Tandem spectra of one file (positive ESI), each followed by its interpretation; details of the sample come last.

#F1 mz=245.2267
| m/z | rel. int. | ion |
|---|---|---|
| 67.055 | 41 | C5H7+ |
| 81.070 | 48 | C6H9+ |
| 91.055 | 34 | C7H7+ |
| 93.070 | 38 | C7H9+ |
| 95.086 | 42 | C7H11+ |
| 105.070 | 32 | C8H9+ |
| 119.086 | 31 | C9H11+ |
| 121.101 | 34 | C9H13+ |
| 133.101 | 35 | C10H13+ |
| 245.226 | 100 | C18H29+ (precursor) |
Interpretation: The ion is C18H29+. Eluted at 6.8 min.

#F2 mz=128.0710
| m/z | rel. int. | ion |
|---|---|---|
| 55.055 | 17 | C4H7+ loss of C2H3NO2 |
| 55.935 | 14 |  |
| 57.045 | 25 |  |
| 67.935 | 21 |  |
| 71.050 | 11 | C4H7O+ loss of C2H3NO |
| 82.066 | 73 | C5H8N+ loss of CH2O2 |
| 84.045 | 100 | C4H6NO+ loss of C2H4O |
| 84.081 | 18 | C5H10N+ loss of CO2 |
| 84.960 | 23 |  |
| 128.071 | 35 | C6H10NO2+ (precursor) |
Interpretation: The ion is C6H10NO2+. Eluted at 6.7 min.

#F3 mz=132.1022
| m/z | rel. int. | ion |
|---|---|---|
| 71.930 | 16 |  |
| 72.938 | 7 |  |
| 84.045 | 17 | C4H6NO+ loss of C2H8O |
| 84.081 | 6 | C5H10N+ loss of CH4O2 |
| 86.097 | 100 | C5H12N+ loss of CH2O2 |
| 87.100 | 6 |  |
| 89.940 | 20 |  |
| 99.004 | 7 |  |
| 107.951 | 13 |  |
| 122.019 | 15 |  |
Interpretation: C6H14NO2+; most likely C6H13NO2 as [M+H]+. No structure assigned. Eluted at 6.4 min.
Possible structures for C6H13NO2 [M+H]+ (probability): Leucine, CC(C)CC(N)C(=O)O (0.33); Isoleucine, CCC(C)C(N)C(=O)O (0.13); none of these (0.54)

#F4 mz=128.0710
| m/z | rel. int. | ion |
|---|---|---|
| 55.019 | 12 | C3H3O+ loss of C3H7NO |
| 55.055 | 18 | C4H7+ loss of C2H3NO2 |
| 55.935 | 14 |  |
| 57.045 | 36 |  |
| 71.050 | 13 | C4H7O+ loss of C2H3NO |
| 82.066 | 93 | C5H8N+ loss of CH2O2 |
| 84.045 | 100 | C4H6NO+ loss of C2H4O |
| 84.081 | 19 | C5H10N+ loss of CO2 |
| 84.960 | 29 |  |
| 128.071 | 42 | C6H10NO2+ (precursor) |
Interpretation: The ion is C6H10NO2+. Eluted at 6.8 min.

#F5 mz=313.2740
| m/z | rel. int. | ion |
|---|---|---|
| 57.071 | 80 | C4H9+ |
| 71.086 | 39 | C5H11+ |
| 81.070 | 28 | C6H9+ |
| 83.086 | 26 | C6H11+ |
| 84.960 | 34 |  |
| 91.055 | 74 | C7H7+ |
| 95.086 | 37 | C7H11+ |
| 149.023 | 35 |  |
| 149.059 | 41 |  |
| 313.273 | 100 | C19H37O3+ (precursor) |
Interpretation: The ion is C19H37O3+. Eluted at 6.8 min.

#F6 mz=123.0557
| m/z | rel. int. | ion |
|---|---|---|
| 53.039 | 2 | C4H5+ loss of C2H2N2O |
| 67.055 | 4 |  |
| 78.034 | 6 | C5H4N+ loss of CH3NO |
| 79.055 | 4 |  |
| 80.050 | 33 | C5H6N+ loss of HNCO |
| 81.070 | 4 |  |
| 95.049 | 14 |  |
| 96.045 | 18 | C5H6NO+ loss of HCN |
| 106.029 | 2 | C6H4NO+ loss of NH3 |
| 123.055 | 100 | C6H7N2O+ (precursor) |
Interpretation: Level 3: C6H6N2O | [M+H]+ | Nicotinamide or isomer | c1(C(N)=O)cccnc1 The isomer Isonicotinamide (NC(=O)c1ccncc1) fits about as well. Eluted at 6.8 min.

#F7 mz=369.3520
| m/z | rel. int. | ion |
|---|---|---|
| 69.070 | 25 | C5H9+ |
| 81.070 | 49 | C6H9+ |
| 83.086 | 23 | C6H11+ |
| 95.086 | 57 | C7H11+ |
| 105.070 | 27 | C8H9+ |
| 109.101 | 44 | C8H13+ |
| 135.117 | 34 | C10H15+ |
| 147.117 | 59 | C11H15+ |
| 161.132 | 41 | C12H17+ |
| 369.351 | 100 | C27H45+ (precursor) |
Interpretation: The ion is C27H45+. Class: Steroids and steroid derivatives. Eluted at 6.6 min.

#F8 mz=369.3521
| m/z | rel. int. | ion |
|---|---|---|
| 69.070 | 25 | C5H9+ |
| 81.070 | 57 | C6H9+ |
| 93.070 | 25 | C7H9+ |
| 95.086 | 57 | C7H11+ |
| 105.070 | 28 | C8H9+ |
| 109.101 | 48 | C8H13+ |
| 135.117 | 36 | C10H15+ |
| 147.117 | 61 | C11H15+ |
| 161.132 | 49 | C12H17+ |
| 369.351 | 100 | C27H45+ (precursor) |
Interpretation: The ion is C27H45+. Eluted at 6.8 min.

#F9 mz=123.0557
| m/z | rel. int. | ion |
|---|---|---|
| 67.055 | 2 |  |
| 78.034 | 6 | C5H4N+ loss of CH3NO |
| 79.055 | 2 |  |
| 80.050 | 32 | C5H6N+ loss of HNCO |
| 81.070 | 3 |  |
| 83.061 | 3 |  |
| 95.050 | 7 |  |
| 96.045 | 19 | C5H6NO+ loss of HCN |
| 107.061 | 2 |  |
| 123.055 | 100 | C6H7N2O+ (precursor) |
Interpretation: [M+H]+ of C6H6N2O. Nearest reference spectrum Nicotinamide, O=C(N)c1cccnc1; the fit is partial, so an isomer is as likely. The spectrum does not separate it from Isonicotinamide (NC(=O)c1ccncc1). Eluted at 6.4 min.

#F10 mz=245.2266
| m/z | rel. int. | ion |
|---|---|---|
| 67.055 | 43 | C5H7+ |
| 79.055 | 41 | C6H7+ |
| 81.070 | 62 | C6H9+ |
| 91.055 | 42 | C7H7+ |
| 93.070 | 54 | C7H9+ |
| 95.086 | 46 | C7H11+ |
| 105.070 | 36 | C8H9+ |
| 121.101 | 41 | C9H13+ |
| 133.101 | 41 | C10H13+ |
| 245.226 | 100 | C18H29+ (precursor) |
Interpretation: The ion is C18H29+. Eluted at 7.0 min.

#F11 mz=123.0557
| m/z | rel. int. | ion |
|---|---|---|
| 67.055 | 4 |  |
| 78.034 | 5 | C5H4N+ loss of CH3NO |
| 79.055 | 5 |  |
| 80.050 | 30 | C5H6N+ loss of HNCO |
| 81.070 | 5 |  |
| 93.070 | 2 |  |
| 95.050 | 13 |  |
| 96.045 | 18 | C5H6NO+ loss of HCN |
| 106.029 | 3 | C6H4NO+ loss of NH3 |
| 123.055 | 100 | C6H7N2O+ (precursor) |
Interpretation: Level 3: C6H6N2O | [M+H]+ | Nicotinamide or isomer | NC(=O)c1cccnc1 Could also be Isonicotinamide (NC(=O)c1ccncc1). Eluted at 6.9 min.

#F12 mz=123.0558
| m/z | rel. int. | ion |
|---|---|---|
| 67.055 | 2 |  |
| 78.034 | 5 | C5H4N+ loss of CH3NO |
| 79.055 | 3 |  |
| 80.050 | 34 | C5H6N+ loss of HNCO |
| 81.070 | 4 |  |
| 93.070 | 2 |  |
| 95.049 | 11 |  |
| 96.045 | 17 | C5H6NO+ loss of HCN |
| 106.029 | 2 | C6H4NO+ loss of NH3 |
| 123.055 | 100 | C6H7N2O+ (precursor) |
Interpretation: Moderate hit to Nicotinamide, NC(=O)c1cccnc1; C6H6N2O as [M+H]+. The formula is firmer than the structure. The spectrum does not separate it from Isonicotinamide (NC(=O)c1ccncc1). Eluted at 6.6 min.

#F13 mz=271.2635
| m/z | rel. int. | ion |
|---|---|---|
| 55.055 | 18 | C4H7+ |
| 57.071 | 49 | C4H9+ |
| 69.070 | 25 | C5H9+ |
| 71.086 | 18 | C5H11+ |
| 83.086 | 15 | C6H11+ |
| 84.960 | 28 |  |
| 95.086 | 14 | C7H11+ |
| 103.076 | 18 | C5H11O2+ |
| 174.900 | 15 |  |
| 271.263 | 100 | C17H35O2+ (precursor) |
Interpretation: C17H35O2+; most likely C17H34O2 as [M+H]+. No structure assigned. Eluted at 7.1 min.

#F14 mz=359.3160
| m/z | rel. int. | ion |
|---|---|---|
| 57.071 | 100 | C4H9+ |
| 67.055 | 34 | C5H7+ |
| 69.070 | 33 | C5H9+ |
| 71.086 | 65 | C5H11+ |
| 81.070 | 42 | C6H9+ |
| 83.086 | 25 | C6H11+ |
| 85.101 | 35 | C6H13+ |
| 95.086 | 53 | C7H11+ |
| 109.101 | 36 | C8H13+ |
| 341.304 | 60 | C21H41O3+ loss of H2O |
Interpretation: C21H43O4+; most likely C21H42O4 as [M+H]+. No structure assigned. Class: Glycerolipids. Eluted at 6.7 min.

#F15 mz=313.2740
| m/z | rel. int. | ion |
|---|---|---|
| 57.071 | 67 | C4H9+ |
| 69.070 | 30 | C5H9+ |
| 71.086 | 49 | C5H11+ |
| 81.070 | 40 | C6H9+ |
| 83.086 | 27 | C6H11+ |
| 91.055 | 92 | C7H7+ |
| 95.086 | 47 | C7H11+ |
| 149.024 | 26 |  |
| 149.059 | 44 |  |
| 313.273 | 100 | C19H37O3+ (precursor) |
Interpretation: The ion is C19H37O3+. Eluted at 7.0 min.

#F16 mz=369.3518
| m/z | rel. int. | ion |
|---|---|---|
| 67.055 | 23 | C5H7+ |
| 81.070 | 54 | C6H9+ |
| 93.070 | 25 | C7H9+ |
| 95.086 | 58 | C7H11+ |
| 105.070 | 28 | C8H9+ |
| 109.101 | 39 | C8H13+ |
| 135.117 | 33 | C10H15+ |
| 147.117 | 60 | C11H15+ |
| 161.132 | 43 | C12H17+ |
| 369.351 | 100 | C27H45+ (precursor) |
Interpretation: The ion is C27H45+. Class: Steroids and steroid derivatives. Eluted at 6.2 min.

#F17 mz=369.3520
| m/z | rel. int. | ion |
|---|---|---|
| 67.055 | 28 | C5H7+ |
| 81.070 | 52 | C6H9+ |
| 93.070 | 26 | C7H9+ |
| 95.086 | 54 | C7H11+ |
| 105.070 | 29 | C8H9+ |
| 109.101 | 41 | C8H13+ |
| 135.117 | 36 | C10H15+ |
| 147.117 | 59 | C11H15+ |
| 161.132 | 44 | C12H17+ |
| 369.351 | 100 | C27H45+ (precursor) |
Interpretation: The ion is C27H45+. Eluted at 6.4 min.

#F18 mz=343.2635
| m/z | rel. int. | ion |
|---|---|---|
| 57.034 | 38 | C3H5O+ |
| 57.071 | 50 | C4H9+ |
| 67.055 | 43 | C5H7+ |
| 81.070 | 64 | C6H9+ |
| 91.055 | 40 | C7H7+ |
| 93.070 | 45 | C7H9+ |
| 95.086 | 65 | C7H11+ |
| 121.101 | 32 | C9H13+ |
| 341.304 | 55 |  |
| 343.262 | 100 | C23H35O2+ (precursor) |
Interpretation: The ion is C23H35O2+. Eluted at 7.0 min.

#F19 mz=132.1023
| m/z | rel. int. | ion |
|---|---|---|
| 71.930 | 21 |  |
| 72.938 | 9 |  |
| 84.045 | 15 | C4H6NO+ loss of C2H8O |
| 86.097 | 100 | C5H12N+ loss of CH2O2 |
| 89.940 | 32 |  |
| 90.904 | 7 |  |
| 99.003 | 10 |  |
| 105.070 | 10 |  |
| 107.951 | 21 |  |
| 122.019 | 21 |  |
Interpretation: C6H14NO2+; most likely C6H13NO2 as [M+H]+. No structure assigned. Eluted at 7.1 min.
Possible structures for C6H13NO2 [M+H]+ (probability): Leucine, CC(C)CC(N)C(=O)O (0.33); Isoleucine, CCC(C)C(N)C(=O)O (0.13); none of these (0.54)

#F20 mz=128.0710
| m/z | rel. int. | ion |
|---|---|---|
| 55.055 | 12 | C4H7+ loss of C2H3NO2 |
| 55.935 | 14 |  |
| 57.045 | 23 |  |
| 67.935 | 24 |  |
| 82.066 | 81 | C5H8N+ loss of CH2O2 |
| 84.045 | 100 | C4H6NO+ loss of C2H4O |
| 84.081 | 16 | C5H10N+ loss of CO2 |
| 84.960 | 19 |  |
| 85.946 | 17 |  |
| 128.071 | 34 | C6H10NO2+ (precursor) |
Interpretation: The ion is C6H10NO2+. Eluted at 6.5 min.

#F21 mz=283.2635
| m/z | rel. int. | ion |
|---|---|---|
| 55.055 | 65 | C4H7+ |
| 57.071 | 100 | C4H9+ |
| 69.070 | 98 | C5H9+ |
| 71.086 | 55 | C5H11+ |
| 81.070 | 75 | C6H9+ |
| 83.086 | 67 | C6H11+ |
| 93.070 | 49 | C7H9+ |
| 95.086 | 69 | C7H11+ |
| 97.101 | 44 | C7H13+ |
| 109.101 | 41 | C8H13+ |
Interpretation: Level 3: C18H34O2 | [M+H]+ | FA 18:1 or isomer. Eluted at 6.9 min.

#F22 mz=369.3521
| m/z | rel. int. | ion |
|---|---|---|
| 67.055 | 30 | C5H7+ |
| 81.070 | 55 | C6H9+ |
| 93.070 | 25 | C7H9+ |
| 95.086 | 55 | C7H11+ |
| 105.070 | 30 | C8H9+ |
| 109.101 | 40 | C8H13+ |
| 135.117 | 32 | C10H15+ |
| 147.117 | 61 | C11H15+ |
| 161.132 | 44 | C12H17+ |
| 369.351 | 100 | C27H45+ (precursor) |
Interpretation: The ion is C27H45+. Eluted at 6.9 min.

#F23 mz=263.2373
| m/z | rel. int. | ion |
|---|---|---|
| 67.055 | 93 | C5H7+ |
| 69.070 | 38 | C5H9+ |
| 81.070 | 100 | C6H9+ |
| 84.960 | 67 |  |
| 91.055 | 37 | C7H7+ |
| 93.070 | 39 | C7H9+ |
| 95.086 | 95 | C7H11+ |
| 109.101 | 40 | C8H13+ |
| 245.226 | 73 | C18H29+ loss of H2O |
| 263.236 | 87 | C18H31O+ (precursor) |
Interpretation: The ion is C18H31O+. Eluted at 6.5 min.

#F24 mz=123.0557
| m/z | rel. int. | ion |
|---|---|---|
| 78.034 | 5 | C5H4N+ loss of CH3NO |
| 80.050 | 32 | C5H6N+ loss of HNCO |
| 80.932 | 3 |  |
| 81.070 | 3 |  |
| 83.061 | 5 |  |
| 95.050 | 8 |  |
| 96.045 | 19 | C5H6NO+ loss of HCN |
| 105.070 | 3 |  |
| 107.061 | 3 |  |
| 123.055 | 100 | C6H7N2O+ (precursor) |
Interpretation: Level 3: C6H6N2O | [M+H]+ | Nicotinamide or isomer | NC(=O)c1cccnc1 The isomer Isonicotinamide (NC(=O)c1ccncc1) fits about as well. Eluted at 6.2 min.

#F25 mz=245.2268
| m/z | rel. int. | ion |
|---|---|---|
| 67.055 | 36 | C5H7+ |
| 81.070 | 38 | C6H9+ |
| 84.960 | 39 |  |
| 91.055 | 43 | C7H7+ |
| 93.070 | 40 | C7H9+ |
| 95.086 | 40 | C7H11+ |
| 119.086 | 46 | C9H11+ |
| 121.101 | 39 | C9H13+ |
| 133.101 | 37 | C10H13+ |
| 245.226 | 100 | C18H29+ (precursor) |
Interpretation: The ion is C18H29+. Eluted at 6.6 min.

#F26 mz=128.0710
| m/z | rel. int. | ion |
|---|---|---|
| 55.019 | 10 | C3H3O+ loss of C3H7NO |
| 55.055 | 15 | C4H7+ loss of C2H3NO2 |
| 55.935 | 11 |  |
| 57.045 | 31 |  |
| 71.050 | 11 | C4H7O+ loss of C2H3NO |
| 82.066 | 71 | C5H8N+ loss of CH2O2 |
| 84.045 | 100 | C4H6NO+ loss of C2H4O |
| 84.081 | 17 | C5H10N+ loss of CO2 |
| 84.960 | 24 |  |
| 128.071 | 34 | C6H10NO2+ (precursor) |
Interpretation: The ion is C6H10NO2+. Eluted at 7.0 min.

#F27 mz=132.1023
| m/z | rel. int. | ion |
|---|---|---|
| 69.070 | 6 | C5H9+ loss of CH5NO2 |
| 71.930 | 22 |  |
| 72.938 | 8 |  |
| 84.045 | 14 | C4H6NO+ loss of C2H8O |
| 86.097 | 100 | C5H12N+ loss of CH2O2 |
| 87.100 | 6 |  |
| 89.940 | 33 |  |
| 99.004 | 8 |  |
| 107.951 | 21 |  |
| 122.019 | 16 |  |
Interpretation: C6H14NO2+; most likely C6H13NO2 as [M+H]+. No structure assigned. Eluted at 6.5 min.
Possible structures for C6H13NO2 [M+H]+ (probability): Leucine, CC(C)CC(N)C(=O)O (0.33); Isoleucine, CCC(C)C(N)C(=O)O (0.13); none of these (0.54)

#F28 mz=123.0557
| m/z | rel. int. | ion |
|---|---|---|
| 53.039 | 2 | C4H5+ loss of C2H2N2O |
| 67.055 | 3 |  |
| 78.034 | 6 | C5H4N+ loss of CH3NO |
| 79.055 | 4 |  |
| 80.050 | 31 | C5H6N+ loss of HNCO |
| 81.070 | 6 |  |
| 95.049 | 12 |  |
| 96.045 | 17 | C5H6NO+ loss of HCN |
| 105.070 | 2 |  |
| 123.055 | 100 | C6H7N2O+ (precursor) |
Interpretation: [M+H]+ of C6H6N2O. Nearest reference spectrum Nicotinamide, NC(=O)c1cccnc1; the fit is partial, so an isomer is as likely. The isomer Isonicotinamide (NC(=O)c1ccncc1) fits about as well. Eluted at 7.1 min.

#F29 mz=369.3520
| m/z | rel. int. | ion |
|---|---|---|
| 67.055 | 26 | C5H7+ |
| 81.070 | 50 | C6H9+ |
| 93.070 | 26 | C7H9+ |
| 95.086 | 55 | C7H11+ |
| 105.070 | 28 | C8H9+ |
| 109.101 | 42 | C8H13+ |
| 135.117 | 38 | C10H15+ |
| 147.117 | 58 | C11H15+ |
| 161.132 | 44 | C12H17+ |
| 369.351 | 100 | C27H45+ (precursor) |
Interpretation: The ion is C27H45+. Eluted at 7.1 min.

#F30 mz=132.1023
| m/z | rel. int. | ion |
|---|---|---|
| 71.930 | 22 |  |
| 72.938 | 10 |  |
| 84.045 | 13 | C4H6NO+ loss of C2H8O |
| 86.097 | 100 | C5H12N+ loss of CH2O2 |
| 89.940 | 37 |  |
| 90.904 | 7 |  |
| 99.004 | 7 |  |
| 105.070 | 9 |  |
| 107.951 | 22 |  |
| 122.019 | 20 |  |
Interpretation: C6H14NO2+; most likely C6H13NO2 as [M+H]+. No structure assigned. Eluted at 6.9 min.
Possible structures for C6H13NO2 [M+H]+ (probability): Leucine, CC(C)CC(N)C(=O)O (0.33); Isoleucine, CCC(C)C(N)C(=O)O (0.13); none of these (0.54)

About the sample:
Mass spectrometer: Q Exactive Plus
Run type: pooled QC
Method: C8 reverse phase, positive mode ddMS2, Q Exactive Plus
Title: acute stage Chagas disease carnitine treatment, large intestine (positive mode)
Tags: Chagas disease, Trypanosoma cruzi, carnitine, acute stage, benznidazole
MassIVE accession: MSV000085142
